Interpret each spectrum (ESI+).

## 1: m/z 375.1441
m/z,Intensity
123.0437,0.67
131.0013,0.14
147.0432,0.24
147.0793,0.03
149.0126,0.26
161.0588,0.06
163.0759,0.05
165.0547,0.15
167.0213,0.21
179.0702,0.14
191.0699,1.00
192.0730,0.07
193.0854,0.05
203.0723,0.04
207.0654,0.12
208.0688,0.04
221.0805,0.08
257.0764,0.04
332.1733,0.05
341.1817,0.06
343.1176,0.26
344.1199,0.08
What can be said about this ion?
C20H23O7+; most likely C20H22O7 as [M+H]+. No structure assigned. Confidence 0.90. Retention 4.9 min.
Fragment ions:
- 123.0437: C7H7O2+
- 147.0432: C9H7O2+
- 161.0588: C10H9O2+
- 163.0759: C10H11O2+
- 165.0547: C9H9O3+
- 179.0702: C10H11O3+
- 191.0699: C11H11O3+
- 193.0854: C11H13O3+
- 207.0654: C11H11O4+
- 221.0805: C12H13O4+
- 343.1176: C19H19O6+ (loss of CH4O)

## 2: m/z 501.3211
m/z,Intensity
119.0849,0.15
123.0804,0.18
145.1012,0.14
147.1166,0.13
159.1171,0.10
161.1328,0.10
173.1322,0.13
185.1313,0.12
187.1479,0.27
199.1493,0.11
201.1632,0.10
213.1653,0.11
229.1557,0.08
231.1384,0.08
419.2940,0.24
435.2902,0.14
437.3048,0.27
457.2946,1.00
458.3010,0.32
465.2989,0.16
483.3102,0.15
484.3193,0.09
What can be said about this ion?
Composition C30H45O6+; not identified further. Confidence 1.00. Retention 4.2 min.
Fragment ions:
- 119.0849: C9H11+
- 123.0804: C8H11O+
- 145.1012: C11H13+
- 147.1166: C11H15+
- 159.1171: C12H15+
- 161.1328: C12H17+
- 173.1322: C13H17+
- 185.1313: C14H17+
- 187.1479: C14H19+
- 201.1632: C15H21+
- 231.1384: C15H19O2+
- 419.2940: C29H39O2+ (loss of CH6O4)
- 435.2902: C29H39O3+ (loss of CH6O3)
- 437.3048: C29H41O3+ (loss of CH2O2 + H2O)
- 457.2946: C28H41O5+ (loss of C2H4O)
- 465.2989: C30H41O4+ (loss of 2 H2O)
- 483.3102: C30H43O5+ (loss of H2O)

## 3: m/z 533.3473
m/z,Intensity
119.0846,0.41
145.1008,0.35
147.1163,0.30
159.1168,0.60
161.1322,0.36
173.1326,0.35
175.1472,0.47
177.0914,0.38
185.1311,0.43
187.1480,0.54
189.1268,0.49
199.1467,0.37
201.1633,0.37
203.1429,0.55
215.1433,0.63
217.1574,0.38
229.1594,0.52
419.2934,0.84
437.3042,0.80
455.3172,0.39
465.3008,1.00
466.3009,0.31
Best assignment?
C31H49O7+; most likely C31H48O7 as [M+H]+. No structure assigned. Confidence 0.91. Retention 5.0 min.
Fragment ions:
- 119.0846: C9H11+
- 145.1008: C11H13+
- 147.1163: C11H15+
- 159.1168: C12H15+
- 161.1322: C12H17+
- 173.1326: C13H17+
- 175.1472: C13H19+
- 177.0914: C11H13O2+
- 187.1480: C14H19+
- 189.1268: C13H17O+
- 201.1633: C15H21+
- 203.1429: C14H19O+
- 215.1433: C15H19O+
- 419.2934: C29H39O2+
- 437.3042: C29H41O3+ (loss of C2H8O4)
- 465.3008: C30H41O4+ (loss of CH8O3)

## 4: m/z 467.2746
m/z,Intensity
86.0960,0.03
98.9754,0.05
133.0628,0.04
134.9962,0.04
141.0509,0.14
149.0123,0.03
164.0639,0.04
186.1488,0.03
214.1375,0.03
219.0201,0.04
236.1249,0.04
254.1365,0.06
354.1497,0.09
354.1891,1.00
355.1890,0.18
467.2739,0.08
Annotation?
C22H40N2NaO7+; most likely C22H40N2O7 as [M+Na]+. No structure assigned. Confidence 0.94. Retention 5.5 min.
Fragment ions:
- 141.0509: C2H9N2O5+
- 254.1365: C11H21NNaO4+
- 354.1891: C16H29NNaO6+
- 467.2739: C22H40N2NaO7+ precursor

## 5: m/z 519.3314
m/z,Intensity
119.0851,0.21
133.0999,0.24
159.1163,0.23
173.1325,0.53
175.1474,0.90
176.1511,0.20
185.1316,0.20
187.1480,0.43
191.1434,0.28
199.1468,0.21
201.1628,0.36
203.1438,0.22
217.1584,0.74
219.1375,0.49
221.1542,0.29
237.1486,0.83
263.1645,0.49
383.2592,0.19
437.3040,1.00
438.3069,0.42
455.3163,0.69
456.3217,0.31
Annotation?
C30H47O7+; most likely C30H46O7 as [M+H]+. No structure assigned. Confidence 0.98. Retention 4.7 min.
Fragment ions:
- 119.0851: C9H11+
- 159.1163: C12H15+
- 173.1325: C13H17+
- 175.1474: C13H19+
- 185.1316: C14H17+
- 187.1480: C14H19+
- 191.1434: C13H19O+
- 201.1628: C15H21+
- 217.1584: C15H21O+
- 219.1375: C14H19O2+
- 221.1542: C14H21O2+
- 237.1486: C14H21O3+
- 263.1645: C16H23O3+
- 383.2592: C25H35O3+
- 437.3040: C29H41O3+ (loss of CH6O4)
- 455.3163: C29H43O4+ (loss of CH2O2 + H2O)

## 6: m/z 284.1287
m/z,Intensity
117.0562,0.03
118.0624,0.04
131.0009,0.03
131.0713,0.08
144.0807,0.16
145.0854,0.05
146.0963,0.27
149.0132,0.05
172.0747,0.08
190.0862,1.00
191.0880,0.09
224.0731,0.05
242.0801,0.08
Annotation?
C17H18NO3+; most likely C17H17NO3 as [M+H]+. No structure assigned. Confidence 0.94. Retention 4.6 min.
Fragment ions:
- 144.0807: C10H10N+
- 146.0963: C10H12N+
- 172.0747: C11H10NO+
- 190.0862: C11H12NO2+ (loss of C6H6O)
- 242.0801: C14H12NO3+ (loss of C3H6)

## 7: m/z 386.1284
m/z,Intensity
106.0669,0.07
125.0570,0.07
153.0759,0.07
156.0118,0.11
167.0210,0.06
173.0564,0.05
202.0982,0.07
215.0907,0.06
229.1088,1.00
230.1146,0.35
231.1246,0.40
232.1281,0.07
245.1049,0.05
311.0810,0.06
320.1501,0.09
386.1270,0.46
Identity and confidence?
C18H20N5O3S+; most likely C18H19N5O3S as [M+H]+. No structure assigned. Class: Benzene and substituted derivatives. Confidence 0.97. Retention 5.4 min.
Fragment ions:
- 153.0759: C6H9N4O+
- 156.0118: C6H6NO2S+
- 229.1088: C12H13N4O+
- 231.1246: C12H15N4O+
- 320.1501: C18H18N5O+ (loss of H2O2S)
- 386.1270: C18H20N5O3S+ precursor
Ranked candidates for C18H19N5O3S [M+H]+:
- 0.11 Nc1ccc(S(=O)(=O)Nc2nc3ccccc3nc2N2CCOCC2)cc1
- 0.89 not listed

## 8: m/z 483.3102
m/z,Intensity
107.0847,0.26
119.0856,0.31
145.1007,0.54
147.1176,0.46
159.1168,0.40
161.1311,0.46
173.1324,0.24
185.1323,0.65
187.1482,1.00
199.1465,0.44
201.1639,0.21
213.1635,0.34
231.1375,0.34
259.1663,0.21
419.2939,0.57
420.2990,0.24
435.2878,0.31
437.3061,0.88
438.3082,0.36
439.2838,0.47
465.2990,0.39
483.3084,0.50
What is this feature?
Composition C30H43O5+; not identified further. Confidence 1.00. Retention 4.2 min.
Fragment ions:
- 107.0847: C8H11+
- 119.0856: C9H11+
- 145.1007: C11H13+
- 147.1176: C11H15+
- 159.1168: C12H15+
- 173.1324: C13H17+
- 185.1323: C14H17+
- 187.1482: C14H19+
- 201.1639: C15H21+
- 213.1635: C16H21+
- 231.1375: C15H19O2+
- 419.2939: C29H39O2+ (loss of CH2O2 + H2O)
- 435.2878: C29H39O3+ (loss of CH4O2)
- 437.3061: C29H41O3+ (loss of CH2O2)
- 439.2838: C28H39O4+ (loss of C2H4O)
- 465.2990: C30H41O4+ (loss of H2O)
- 483.3084: C30H43O5+ precursor

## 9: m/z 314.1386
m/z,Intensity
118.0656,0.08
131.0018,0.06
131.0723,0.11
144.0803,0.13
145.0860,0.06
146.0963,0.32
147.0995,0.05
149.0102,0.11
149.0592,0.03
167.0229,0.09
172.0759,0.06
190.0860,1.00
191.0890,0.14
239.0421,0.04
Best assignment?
Composition C18H20NO4+; not identified further. Confidence 0.99. Retention 4.6 min.
Fragment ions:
- 118.0656: C8H8N+
- 131.0723: C9H9N+•
- 144.0803: C10H10N+
- 146.0963: C10H12N+
- 172.0759: C11H10NO+
- 190.0860: C11H12NO2+

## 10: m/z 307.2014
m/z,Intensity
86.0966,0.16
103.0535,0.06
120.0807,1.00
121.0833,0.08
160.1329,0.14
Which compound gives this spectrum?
C17H27N2O3+; most likely C17H26N2O3 as [M+H]+. No structure assigned. Class: Carboxylic acids and derivatives. Confidence 1.00. Retention 4.0 min.
Fragment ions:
- 86.0966: C5H12N+
- 103.0535: C8H7+
- 120.0807: C8H10N+
- 160.1329: C8H18NO2+
Ranked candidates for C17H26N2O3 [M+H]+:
- 0.20 CCOC(=O)C(CC(C)C)NC(=O)C(N)Cc1ccccc1 (in silico)
- 0.80 not listed

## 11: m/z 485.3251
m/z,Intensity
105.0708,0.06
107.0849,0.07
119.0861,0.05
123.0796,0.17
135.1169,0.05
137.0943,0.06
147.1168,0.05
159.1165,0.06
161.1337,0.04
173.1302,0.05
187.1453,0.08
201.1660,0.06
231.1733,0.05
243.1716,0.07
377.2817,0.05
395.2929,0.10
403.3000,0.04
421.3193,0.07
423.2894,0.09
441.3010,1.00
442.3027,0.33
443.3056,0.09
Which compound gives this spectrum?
Composition C30H45O5+; not identified further. Confidence 0.98. Retention 5.6 min.
Fragment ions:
- 107.0849: C8H11+
- 119.0861: C9H11+
- 123.0796: C8H11O+
- 135.1169: C10H15+
- 147.1168: C11H15+
- 159.1165: C12H15+
- 231.1733: C16H23O+
- 395.2929: C27H39O2+ (loss of C3H6O3)
- 403.3000: C29H39O+ (loss of CH6O4)
- 423.2894: C28H39O3+ (loss of C2H6O2)
- 441.3010: C28H41O4+ (loss of C2H4O)
Ranked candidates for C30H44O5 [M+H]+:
- 0.09 CC1(C(=O)O)CCC2(C)CCC3(C)C(=CC(=O)C4C5(C)CCC(=O)OC(C)(C)C5CCC43C)C2C1
- 0.05 CC1(C(=O)O)CCC2(C)CCC3(C)C(CC(=O)C4C5(C)C=C(O)C(=O)C(C)(C)C5CCC43C)C2C1
- 0.86 not listed

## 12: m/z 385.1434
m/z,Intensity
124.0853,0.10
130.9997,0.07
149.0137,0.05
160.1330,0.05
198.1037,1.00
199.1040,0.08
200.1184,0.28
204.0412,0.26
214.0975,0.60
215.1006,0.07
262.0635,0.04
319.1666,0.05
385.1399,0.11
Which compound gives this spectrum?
C18H21N6O2S+; most likely C18H20N6O2S as [M+H]+. No structure assigned. Confidence 0.97. Retention 4.5 min.
Fragment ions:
- 198.1037: C14H14O+•
- 200.1184: C12H14N3+
- 214.0975: C12H12N3O+
- 262.0635: C12H12N3O2S+
- 319.1666: C18H19N6+ (loss of H2O2S)
- 385.1399: C18H21N6O2S+ precursor
Ranked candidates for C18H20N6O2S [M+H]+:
- 0.23 Cc1cc(C)nc(Nc2ccc(S(=O)(=O)Nc3nc(C)cc(C)n3)cc2)n1 (in silico)
- 0.77 not listed

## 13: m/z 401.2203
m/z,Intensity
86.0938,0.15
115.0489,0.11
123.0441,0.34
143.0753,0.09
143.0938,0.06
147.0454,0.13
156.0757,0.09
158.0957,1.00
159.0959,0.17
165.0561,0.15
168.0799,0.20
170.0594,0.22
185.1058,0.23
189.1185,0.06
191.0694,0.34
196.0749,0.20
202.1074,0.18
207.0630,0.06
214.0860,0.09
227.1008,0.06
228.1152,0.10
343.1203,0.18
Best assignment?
C21H29N4O4+; most likely C21H28N4O4 as [M+H]+. No structure assigned. Confidence 0.93. Retention 3.7 min.
Fragment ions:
- 123.0441: C7H7O2+
- 156.0757: C6H10N3O2+
- 158.0957: C11H12N+
- 165.0561: C12H7N+•
- 168.0799: C12H10N+
- 170.0594: C11H8NO+
- 191.0694: C11H11O3+
- 196.0749: C13H10NO+
- 202.1074: C9H16NO4+
- 214.0860: C13H12NO2+

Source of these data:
Organism or sample type: Malus domestica
MS platform: maXis
Sample metadata: material: apple cider; strain: Granny
Accession: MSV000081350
